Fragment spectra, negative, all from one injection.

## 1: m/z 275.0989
strong (>30%): 104.034 [C3H6NO3-] 170.056 [C6H8N3O3-]
medium (5-30%): 73.039 [C2H5N2O-] 74.023 [C2H4NO2-] 96.008 [C4H2NO2-] 128.034 [C5H6NO3-] 154.013 [C6H4NO4-] 188.066 [C6H10N3O4- loss of C3H5NO2] 228.062 [C8H10N3O5- loss of CH5NO] 275.098 [C9H15N4O6- (precursor)]
Interpretation: Composition C9H15N4O6-; not identified further. Likely class: Polypeptides. Observed at 582 s. CE 30.

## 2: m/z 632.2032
strong (>30%): 87.007 [C3H3O3-] 290.087 [C11H16NO8-] 632.202 [C23H38NO19- (precursor)]
medium (5-30%): 59.012 [C2H3O2-] 71.012 [C3H3O2-] 83.012 [C4H3O2-] 113.023 [C5H5O3-] 126.054 [C6H8NO2-] 142.049 [C6H8NO3-] 168.065 [C8H10NO3-]
Interpretation: [M-H]- of C23H39NO19: Glycan 3'-Sialyllactose, CC(=O)NC1C(O)CC(OC2C(O)C(CO)OC(OC3C(CO)OC(O)C(O)C3O)C2O)(C(=O)O)OC1C(O)C(O)CO, or an isomer much like it. Likely class: Organooxygen compounds. Observed at 588 s. CE 30.
Ranked candidates for C23H39NO19 [M-H]-: Glycan 3'-Sialyllactose, CC(=O)NC1C(O)CC(OC2C(O)C(CO)OC(OC3C(CO)OC(O)C(O)C3O)C2O)(C(=O)O)OC1C(O)C(O)CO 45%; 3'-Sialyllactose, CC(=O)NC1C(O)CC(OC2C(O)C(CO)OC(OC(C(O)CO)C(O)C(O)C=O)C2O)(C(=O)O)OC1C(O)C(O)CO 24%; CC(=O)NC1C(O)CC(OC2C(CO)OC(OC3C(CO)OC(O)C(O)C3O)C(O)C2O)(C(=O)O)OC1C(O)C(O)CO 8%; CC(=O)NC1C(O)CC(OCC2OC(OC(C(O)CO)C(O)C(O)C=O)C(O)C(O)C2O)(C(=O)O)OC1C(O)C(O)CO 6%; Glycan 6'-Sialyllactose, CC(=O)NC1C(O)CC(OCC2OC(OC3C(CO)OC(O)C(O)C3O)C(O)C(O)C2O)(C(=O)O)OC1C(O)C(O)CO 5%; other 12%

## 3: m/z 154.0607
strong (>30%): 93.044 [C5H5N2- loss of CH3NO2] 137.034 [C6H5N2O2- loss of NH3] 154.061 [C6H8N3O2- (precursor)]
medium (5-30%): 72.008 [C2H2NO2- loss of C4H6N2] 81.044 [C4H5N2- (piece *Cc1cnc[nH]1)] 108.055 [C5H6N3- loss of CH2O2] 110.071 [C5H8N3- loss of CO2] 136.050 [C6H6N3O- loss of H2O]
weak (<5%): 67.029 [C3H3N2- loss of C3H5NO2] 109.039 [C5H5N2O- loss of CH3NO]
Interpretation: Neutral formula C6H9N3O2 ([M-H]-); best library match histidine, SMILES NC(Cc1cnc[nH]1)C(=O)O. (Organic acids and derivatives / Carboxylic acids and derivatives). Observed at 580 s. CE 30.

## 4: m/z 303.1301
strong (>30%): 96.008 [C4H2NO2-] 114.018 [C4H4NO3-] 144.076 [C5H10N3O2-] 303.130 [C11H19N4O6- (precursor)]
medium (5-30%): 70.028 [C3H4NO-] 131.045 [C4H7N2O3-] 188.103 259.105
weak (<5%): 184.072 199.912
Interpretation: Ion C11H19N4O6-, likely [M-H]- of C11H20N4O6; structure open. Observed at 567 s. CE 30.
Ranked candidates for C11H20N4O6 [M-H]-: Thr-Ala-Asn, CC(NC(=O)C(N)C(C)O)C(=O)NC(CC(N)=O)C(=O)O 17%; Ala-Thr-Asn, CC(N)C(=O)NC(C(=O)NC(CC(N)=O)C(=O)O)C(C)O 8%; other 75%

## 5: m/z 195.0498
strong (>30%): 75.007 [C2H3O3-] 129.018 [C5H5O4- loss of CH6O3] 195.050 [C6H11O7- (precursor)]
medium (5-30%): 59.012 [C2H3O2-] 71.012 [C3H3O2-] 85.029 [C4H5O2-] 87.007 [C3H3O3-] 99.007 [C4H3O3- loss of C2H8O4] 107.930 150.915
Interpretation: [M-H]- of C6H12O7. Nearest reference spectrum Gluconic acid, C(O)(C(O)CO)C(O)C(O)C(=O)O; the fit is partial, so an isomer is as likely. Isomers are not excluded. Compound class: Organic oxygen compounds > Organooxygen compounds. Observed at 655 s. CE 30.

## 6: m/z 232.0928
strong (>30%): 74.023 [C2H4NO2-] 202.082 [C7H12N3O4- loss of CH2O] 232.093 [C8H14N3O5- (precursor)]
medium (5-30%): 99.924 115.919 127.050 [C5H7N2O2-] 140.081 [C6H10N3O- loss of C2H4O4] 141.065 [C6H9N2O2- loss of C2H5NO3] 145.060 [C5H9N2O3- loss of C3H5NO2] 175.940
Interpretation: Ion C8H14N3O5-, likely [M-H]- of C8H15N3O5; structure open. Likely class: Carboxylic acids and derivatives. Observed at 568 s. CE 30.
Ranked candidates for C8H15N3O5 [M-H]-: Glutaminyl-serine, NC(=O)CCC(N)C(=O)NC(CO)C(=O)O 28%; other 72%

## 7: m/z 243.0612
strong (>30%): 113.034 [C4H5N2O2-] 128.034 [C5H6NO3-]
medium (5-30%): 96.007 [C4H2NO2-] 243.061 [C9H11N2O6- (precursor)]
Interpretation: Composition C9H11N2O6-; not identified further. Likely class: Carboxylic acids and derivatives. Observed at 575 s. CE 30.

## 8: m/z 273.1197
strong (>30%): 127.050 [C5H7N2O2-] 273.120 [C10H17N4O5- (precursor)]
medium (5-30%): 99.924 101.070 [C4H9N2O-] 140.081 [C6H10N3O-] 145.060 [C5H9N2O3-] 158.092 [C6H12N3O2-] 194.092 [C9H12N3O2- loss of CH5NO3] 211.118 [C9H15N4O2- loss of CH2O3] 244.963
Interpretation: Composition C10H17N4O5-; not identified further. Likely class: Carboxylic acids and derivatives. Observed at 567 s. CE 30.

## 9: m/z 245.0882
strong (>30%): 96.008 [C4H2NO2-] 113.034 [C4H5N2O2-] 114.018 [C4H4NO3-] 130.061 [C4H8N3O2-] 131.045 [C4H7N2O3-] 245.088 [C8H13N4O5- (precursor)]
medium (5-30%): 70.028 [C3H4NO-] 71.024 [C2H3N2O-] 227.077 [C8H11N4O4- loss of H2O] 228.060 [C8H10N3O5- loss of NH3]
Interpretation: Composition C8H13N4O5-; not identified further. Likely class: Carboxylic acids and derivatives. Observed at 580 s. CE 30.

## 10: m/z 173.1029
strong (>30%): 131.081 [C5H11N2O2- loss of CH2N2]
medium (5-30%): 173.103 [C6H13N4O2- (precursor)]
weak (<5%): 156.076 [C6H10N3O2- loss of NH3]
Interpretation: [M-H]- of C6H14N4O2: Arginine, NC(N)=NCCCC(N)C(=O)O. Likely class: Carboxylic acids and derivatives. Observed at 578 s. CE 30.
Ranked candidates for C6H14N4O2 [M-H]-: Arginine, NC(N)=NCCCC(N)C(=O)O 92%; other 8%

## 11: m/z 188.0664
strong (>30%): 73.039 [C2H5N2O-] 99.924 114.018 [C4H4NO3- loss of C2H6N2O] 170.056 [C6H8N3O3- loss of H2O]
medium (5-30%): 70.028 [C3H4NO-] 96.008 [C4H2NO2- loss of C2H8N2O2] 115.919 116.927 129.935 188.066 [C6H10N3O4- (precursor)]
Interpretation: Composition C6H10N3O4-; not identified further. Likely class: Carboxylic acids and derivatives. Possibly formed in the source. Observed at 572 s. CE 30.

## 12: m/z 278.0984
strong (>30%): 104.034 [C3H6NO3-] 144.077 [C5H10N3O2-] 156.076 [C6H10N3O2-] 218.077 [C7H12N3O5- loss of C2H4O2] 248.088 [C8H14N3O6- loss of CH2O] 278.098 [C9H16N3O7- (precursor)]
medium (5-30%): 74.023 [C2H4NO2-] 143.045 [C5H7N2O3-] 188.066 [C6H10N3O4- loss of C3H6O3] 191.066 [C6H11N2O5- loss of C3H5NO2]
Interpretation: Composition C9H16N3O7-; not identified further. Likely class: Carboxylic acids and derivatives. This ion alone may not settle the call. Observed at 586 s. CE 30.

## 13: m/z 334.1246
strong (>30%): 74.023 [C2H4NO2-] 104.034 [C3H6NO3-] 128.034 [C5H6NO3-] 141.066 [C6H9N2O2-] 153.066 [C7H9N2O2-] 167.044 [C7H7N2O3-] 185.056 [C7H9N2O4-] 242.077 272.125 [C11H18N3O5- loss of CH2O3] 334.125 [C12H20N3O8- (precursor)]
Interpretation: Composition C12H20N3O8-; not identified further. Likely class: Polypeptides. Observed at 574 s. CE 30.

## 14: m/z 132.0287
strong (>30%): 88.039 [C3H6NO2- loss of CO2]
medium (5-30%): 71.012 [C3H3O2- loss of CH3NO2] 115.002 [C4H3O4- loss of NH3] 132.029 [C4H6NO4- (precursor)]
Interpretation: Composition C4H6NO4-; not identified further. Likely class: Carboxylic acids and derivatives. Observed at 580 s. CE 30.

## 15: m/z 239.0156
strong (>30%): 74.006 [C2H4NS-] 120.011 [C3H6NO2S-]
medium (5-30%): 151.983 [C3H6NO2S2- loss of C3H5NO2]
weak (<5%): 86.023 [C3H4NO2-]
Interpretation: C6H12N2O4S2, seen as [M-H]-. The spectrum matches Cystine, NC(CSSCC(N)C(=O)O)C(=O)O (MSI level 2). Stereochemistry is not determined. Belongs to Organic acids and derivatives / Carboxylic acids and derivatives. Observed at 601 s. CE 30.

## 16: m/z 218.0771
strong (>30%): 74.023 [C2H4NO2-] 104.034 [C3H6NO3-] 113.034 [C4H5N2O2-] 131.045 [C4H7N2O3- loss of C3H5NO2] 144.076 [C5H10N3O2- loss of C2H2O3] 156.076 [C6H10N3O2- loss of CH2O3] 171.040 [C6H7N2O4- loss of CH5NO] 188.066 [C6H10N3O4- loss of CH2O] 218.077 [C7H12N3O5- (precursor)]
medium (5-30%): 99.055 [C4H7N2O-]
Interpretation: Ion C7H12N3O5-, likely [M-H]- of C7H13N3O5; structure open. Observed at 572 s. CE 30.
Ranked candidates for C7H13N3O5 [M-H]-: Gly-Gly-Ser, NCC(=O)NCC(=O)NC(CO)C(=O)O 35%; Asparaginyl-Serine, NC(=O)CC(N)C(=O)NC(CO)C(=O)O 5%; other 60%

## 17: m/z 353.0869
strong (>30%): 191.055 [C7H11O6-]
medium (5-30%): 135.044 [C8H7O2-] 173.045 [C7H9O5-] 179.034 [C9H7O4-]
weak (<5%): 150.891 353.086 [C16H17O9- (precursor)]
Interpretation: Composition C16H17O9-; not identified further. Likely class: Cinnamic acids and derivatives. Observed at 582 s. CE 30.

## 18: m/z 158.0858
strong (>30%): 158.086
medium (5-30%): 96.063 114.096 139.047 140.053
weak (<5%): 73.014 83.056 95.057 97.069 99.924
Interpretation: No annotation. Observed at 580 s. CE 30.

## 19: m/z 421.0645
strong (>30%): 421.065 [C12H21O14S- (precursor)]
medium (5-30%): 96.958 [HO4S-] 241.001 [C6H9O8S-] 301.022 [C8H13O10S-] 361.044 [C10H17O12S- loss of C2H4O2]
weak (<5%): 150.969 [C3H3O5S-] 180.980 [C4H5O6S-] 197.889 259.013
Interpretation: Composition C12H21O14S-; not identified further. Observed at 560 s. CE 30.

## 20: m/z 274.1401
strong (>30%): 145.097 [C6H13N2O2-] 212.140 [C10H18N3O2- loss of CH2O3] 256.129 [C11H18N3O4- loss of H2O] 274.139 [C11H20N3O5- (precursor)]
medium (5-30%): 128.034 [C5H6NO3-] 186.160 [C9H20N3O- loss of C2O4] 230.151
weak (<5%): 64.966 255.027
Interpretation: Ion C11H20N3O5-, likely [M-H]- of C11H21N3O5; structure open. Likely class: Carboxylic acids and derivatives. Observed at 595 s. CE 30.
Ranked candidates for C11H21N3O5 [M-H]-: lysylglutamic acid, NCCCCC(N)C(=O)NC(CCC(=O)O)C(=O)O 48%; H-Glu-Lys-OH, NCCCCC(NC(=O)C(N)CCC(=O)O)C(=O)O 6%; other 46%

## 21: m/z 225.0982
strong (>30%): 87.055 [C3H7N2O-] 110.071 [C5H8N3-] 181.108 [C8H13N4O- loss of CO2] 225.098 [C9H13N4O3- (precursor)]
medium (5-30%): 81.044 [C4H5N2-] 88.039 [C3H6NO2-] 93.044 [C5H5N2-] 154.061 [C6H8N3O2- loss of C3H5NO] 157.030 163.097 [C8H11N4- loss of CH2O3]
Interpretation: Ion C9H13N4O3-, likely [M-H]- of C9H14N4O3; structure open. Likely class: Carboxylic acids and derivatives. Observed at 581 s. CE 30.
Ranked candidates for C9H14N4O3 [M-H]-: Alanylhistidine, CC(N)C(=O)NC(Cc1cnc[nH]1)C(=O)O 42%; Carnosine, NCCC(=O)NC(Cc1cnc[nH]1)C(=O)O 34%; other 24%

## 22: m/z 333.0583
strong (>30%): 152.994 [C3H6O5P-] 241.011 [C6H10O8P- loss of C3H8O3] 333.058 [C9H18O11P- (precursor)]
medium (5-30%): 78.957 [O3P-] 171.005 [C3H8O6P-]
weak (<5%): 96.968 [H2O4P-] 259.022
Interpretation: Ion C9H18O11P-, likely [M-H]- of C9H19O11P; structure open. Likely class: Glycerophospholipids. Observed at 594 s. CE 30.
Ranked candidates for C9H19O11P [M-H]-: Glycerylphosphoinositol, O=P(O)(OCC(O)CO)OC1C(O)C(O)C(O)C(O)C1O 49%; O=P(O)(OCC(O)CO)OC1OC(CO)C(O)C(O)C1O 7%; O=P(O)(OC(CO)CO)OC1C(O)C(O)C(O)C(O)C1O (in silico) 3%; other 41%

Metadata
Species: Homo sapiens
Mass spectrometer: Thermo Q Exactive Plus Orbitrap
Study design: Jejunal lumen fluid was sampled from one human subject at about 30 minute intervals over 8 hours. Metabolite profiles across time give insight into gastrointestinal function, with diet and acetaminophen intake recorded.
Time: time point 17
Method: HILIC, negative mode
Material: jejunum lumen supernatant
Run details: factor: Time point 17
Data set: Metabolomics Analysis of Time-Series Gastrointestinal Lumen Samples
